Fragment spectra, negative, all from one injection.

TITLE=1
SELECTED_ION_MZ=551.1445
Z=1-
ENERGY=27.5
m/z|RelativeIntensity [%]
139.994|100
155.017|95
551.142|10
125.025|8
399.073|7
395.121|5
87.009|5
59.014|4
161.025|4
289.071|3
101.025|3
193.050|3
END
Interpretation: The ion is best explained as C22H31O14S-.
Annotated peaks: 551.142 = C22H31O14S- (precursor) | 399.073 = C20H15O9- | 395.121 = C15H23O12- | 155.017 = C7H7O2S- | 139.994 = C6H4O2S-• | 125.025 = C6H5O3- | 87.009 = C3H3O3- | 59.014 = C2H3O2-

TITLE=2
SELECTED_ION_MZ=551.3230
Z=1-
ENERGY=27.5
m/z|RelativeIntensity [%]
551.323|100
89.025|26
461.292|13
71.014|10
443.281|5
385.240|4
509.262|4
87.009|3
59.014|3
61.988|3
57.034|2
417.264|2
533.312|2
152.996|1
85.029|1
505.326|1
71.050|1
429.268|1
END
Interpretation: Ion formula C30H47O9-; adduct and structure open.
Annotated peaks: 551.323 = C30H47O9- (precursor) | 533.312 = C30H45O8- (loss of H2O) | 461.292 = C27H41O6- (loss of C3H6O3) | 443.281 = C27H39O5- | 385.240 = C24H33O4- | 89.025 = C3H5O3- | 87.009 = C3H3O3- | 85.029 = C4H5O2- | 71.014 = C3H3O2- | 59.014 = C2H3O2- | 57.034 = C3H5O-

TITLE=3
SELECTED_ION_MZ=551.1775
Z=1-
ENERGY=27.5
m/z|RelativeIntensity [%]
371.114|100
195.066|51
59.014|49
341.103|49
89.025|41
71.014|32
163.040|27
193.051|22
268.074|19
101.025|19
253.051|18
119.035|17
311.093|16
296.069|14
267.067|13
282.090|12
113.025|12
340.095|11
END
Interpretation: C26H31O13-; most likely C26H32O13 as [M-H]-. No structure assigned.
Annotated peaks: 371.114 = C20H19O7- | 341.103 = C19H17O6- | 340.095 = C19H16O6-• | 311.093 = C18H15O5- | 296.069 = C17H12O5-• | 282.090 = C17H14O4-• | 268.074 = C16H12O4-• | 267.067 = C16H11O4- | 253.051 = C15H9O4- | 195.066 = C10H11O4- | 193.051 = C10H9O4- | 163.040 = C9H7O3- | 119.035 = C4H7O4- | 113.025 = C5H5O3- | 101.025 = C4H5O3- | 89.025 = C3H5O3- | 71.014 = C3H3O2- | 59.014 = C2H3O2-

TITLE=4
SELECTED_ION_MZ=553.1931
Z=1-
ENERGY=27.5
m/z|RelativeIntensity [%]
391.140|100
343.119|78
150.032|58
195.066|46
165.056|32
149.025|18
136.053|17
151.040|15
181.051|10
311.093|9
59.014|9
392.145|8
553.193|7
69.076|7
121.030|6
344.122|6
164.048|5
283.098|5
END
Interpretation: C26H33O13-; most likely C26H34O13 as [M-H]-. No structure assigned. Class: Lignan glycosides.
Annotated peaks: 553.193 = C26H33O13- (precursor) | 391.140 = C20H23O8- | 343.119 = C19H19O6- | 311.093 = C18H15O5- | 283.098 = C17H15O4- | 195.066 = C10H11O4- | 181.051 = C9H9O4- | 165.056 = C9H9O3- | 151.040 = C8H7O3- | 150.032 = C8H6O3-• | 149.025 = C8H5O3- | 136.053 = C8H8O2-• | 121.030 = C7H5O2- | 59.014 = C2H3O2-

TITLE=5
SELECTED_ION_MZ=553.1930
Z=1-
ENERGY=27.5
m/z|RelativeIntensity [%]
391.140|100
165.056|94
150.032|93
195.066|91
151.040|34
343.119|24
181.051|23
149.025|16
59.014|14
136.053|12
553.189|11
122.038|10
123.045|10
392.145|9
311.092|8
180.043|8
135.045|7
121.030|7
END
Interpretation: C26H33O13-; most likely C26H34O13 as [M-H]-. No structure assigned.
Annotated peaks: 553.189 = C26H33O13- (precursor) | 391.140 = C20H23O8- | 343.119 = C19H19O6- | 195.066 = C10H11O4- | 181.051 = C9H9O4- | 165.056 = C9H9O3- | 151.040 = C8H7O3- | 150.032 = C8H6O3-• | 149.025 = C8H5O3- | 136.053 = C8H8O2-• | 135.045 = C8H7O2- | 123.045 = C7H7O2- | 122.038 = C7H6O2-• | 121.030 = C7H5O2- | 59.014 = C2H3O2-

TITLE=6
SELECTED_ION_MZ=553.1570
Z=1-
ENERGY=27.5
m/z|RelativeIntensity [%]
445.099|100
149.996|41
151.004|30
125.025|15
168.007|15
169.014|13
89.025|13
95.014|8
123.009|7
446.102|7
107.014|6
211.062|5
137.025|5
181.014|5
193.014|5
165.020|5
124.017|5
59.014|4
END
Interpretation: C25H29O14-; most likely C25H30O14 as [M-H]-. No structure assigned.
Annotated peaks: 445.099 = C18H21O13- | 211.062 = C10H11O5- | 193.014 = C9H5O5- | 181.014 = C8H5O5- | 169.014 = C7H5O5- | 168.007 = C7H4O5-• | 165.020 = C8H5O4- | 137.025 = C7H5O3- | 125.025 = C6H5O3- | 95.014 = C5H3O2- | 89.025 = C3H5O3- | 59.014 = C2H3O2-

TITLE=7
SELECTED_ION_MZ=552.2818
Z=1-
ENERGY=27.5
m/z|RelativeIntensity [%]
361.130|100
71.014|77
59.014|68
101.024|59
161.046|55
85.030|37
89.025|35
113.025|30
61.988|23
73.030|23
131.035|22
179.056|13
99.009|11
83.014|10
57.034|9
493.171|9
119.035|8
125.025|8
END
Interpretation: Ion formula C28H42NO10-; adduct and structure open.
Annotated peaks: 361.130 = C19H21O7- | 179.056 = C6H11O6- | 161.046 = C6H9O5- | 131.035 = C5H7O4- | 125.025 = C6H5O3- | 119.035 = C4H7O4- | 113.025 = C5H5O3- | 101.024 = C4H5O3- | 99.009 = C4H3O3- | 89.025 = C3H5O3- | 85.030 = C4H5O2- | 83.014 = C4H3O2- | 73.030 = C3H5O2- | 71.014 = C3H3O2- | 59.014 = C2H3O2- | 57.034 = C3H5O-

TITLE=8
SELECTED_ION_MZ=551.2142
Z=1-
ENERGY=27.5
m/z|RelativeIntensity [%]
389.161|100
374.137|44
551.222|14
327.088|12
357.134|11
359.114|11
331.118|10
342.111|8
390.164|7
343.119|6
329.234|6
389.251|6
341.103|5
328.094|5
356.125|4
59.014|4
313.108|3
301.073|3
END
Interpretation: C27H35O12-; most likely C27H36O12 as [M-H]-. No structure assigned.
Annotated peaks: 389.161 = C21H25O7- | 374.137 = C20H22O7-• | 359.114 = C19H19O7- | 357.134 = C20H21O6- | 343.119 = C19H19O6- | 341.103 = C19H17O6- | 331.118 = C18H19O6- | 327.088 = C18H15O6-

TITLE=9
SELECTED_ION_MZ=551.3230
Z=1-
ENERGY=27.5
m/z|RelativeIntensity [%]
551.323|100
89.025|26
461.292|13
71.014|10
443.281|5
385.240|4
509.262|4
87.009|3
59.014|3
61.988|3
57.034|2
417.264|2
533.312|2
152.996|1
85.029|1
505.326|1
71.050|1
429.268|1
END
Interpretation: Ion formula C30H47O9-; adduct and structure open.
Annotated peaks: 551.323 = C30H47O9- (precursor) | 533.312 = C30H45O8- (loss of H2O) | 461.292 = C27H41O6- (loss of C3H6O3) | 443.281 = C27H39O5- | 385.240 = C24H33O4- | 89.025 = C3H5O3- | 87.009 = C3H3O3- | 85.029 = C4H5O2- | 71.014 = C3H3O2- | 59.014 = C2H3O2- | 57.034 = C3H5O-

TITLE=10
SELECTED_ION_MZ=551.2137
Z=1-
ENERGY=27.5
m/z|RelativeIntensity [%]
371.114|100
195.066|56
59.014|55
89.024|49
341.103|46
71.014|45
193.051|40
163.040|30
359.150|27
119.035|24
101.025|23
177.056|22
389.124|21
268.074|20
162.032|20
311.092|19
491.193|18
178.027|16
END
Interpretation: Ion formula C27H35O12-; adduct and structure open.
Annotated peaks: 491.193 = C25H31O10- (loss of C2H4O2) | 389.124 = C20H21O8- | 371.114 = C20H19O7- | 359.150 = C20H23O6- | 341.103 = C19H17O6- | 311.092 = C18H15O5- | 268.074 = C16H12O4-• | 195.066 = C10H11O4- | 193.051 = C10H9O4- | 178.027 = C9H6O4-• | 177.056 = C10H9O3- | 163.040 = C9H7O3- | 162.032 = C9H6O3-• | 119.035 = C4H7O4- | 101.025 = C4H5O3- | 89.024 = C3H5O3- | 71.014 = C3H3O2- | 59.014 = C2H3O2-

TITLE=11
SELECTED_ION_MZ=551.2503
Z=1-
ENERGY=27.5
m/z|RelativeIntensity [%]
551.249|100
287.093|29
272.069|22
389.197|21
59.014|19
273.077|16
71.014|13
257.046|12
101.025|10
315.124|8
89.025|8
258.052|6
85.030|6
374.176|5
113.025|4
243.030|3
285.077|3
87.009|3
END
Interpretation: Best ion formula, uncertain: C28H39O11-.
Annotated peaks: 551.249 = C28H39O11- (precursor) | 389.197 = C22H29O6- | 315.124 = C18H19O5- | 287.093 = C16H15O5- | 285.077 = C16H13O5- | 273.077 = C15H13O5- | 272.069 = C15H12O5-• | 257.046 = C14H9O5- | 243.030 = C13H7O5- | 113.025 = C5H5O3- | 101.025 = C4H5O3- | 89.025 = C3H5O3- | 87.009 = C3H3O3- | 85.030 = C4H5O2- | 71.014 = C3H3O2- | 59.014 = C2H3O2-

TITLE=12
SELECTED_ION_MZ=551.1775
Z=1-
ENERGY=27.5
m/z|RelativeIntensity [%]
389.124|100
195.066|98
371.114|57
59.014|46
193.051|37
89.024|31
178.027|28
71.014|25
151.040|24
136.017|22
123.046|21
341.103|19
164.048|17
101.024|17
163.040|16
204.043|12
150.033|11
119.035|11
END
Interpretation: C26H31O13-; most likely C26H32O13 as [M-H]-. No structure assigned.
Annotated peaks: 389.124 = C20H21O8- | 371.114 = C20H19O7- | 341.103 = C19H17O6- | 204.043 = C11H8O4-• | 195.066 = C10H11O4- | 193.051 = C10H9O4- | 178.027 = C9H6O4-• | 164.048 = C9H8O3-• | 163.040 = C9H7O3- | 151.040 = C8H7O3- | 150.033 = C8H6O3-• | 136.017 = C7H4O3-• | 123.046 = C7H7O2- | 119.035 = C4H7O4- | 101.024 = C4H5O3- | 89.024 = C3H5O3- | 71.014 = C3H3O2- | 59.014 = C2H3O2-

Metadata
Species named by the depositors: Schisandra chinensis
Instrument: Q Exactive
Title: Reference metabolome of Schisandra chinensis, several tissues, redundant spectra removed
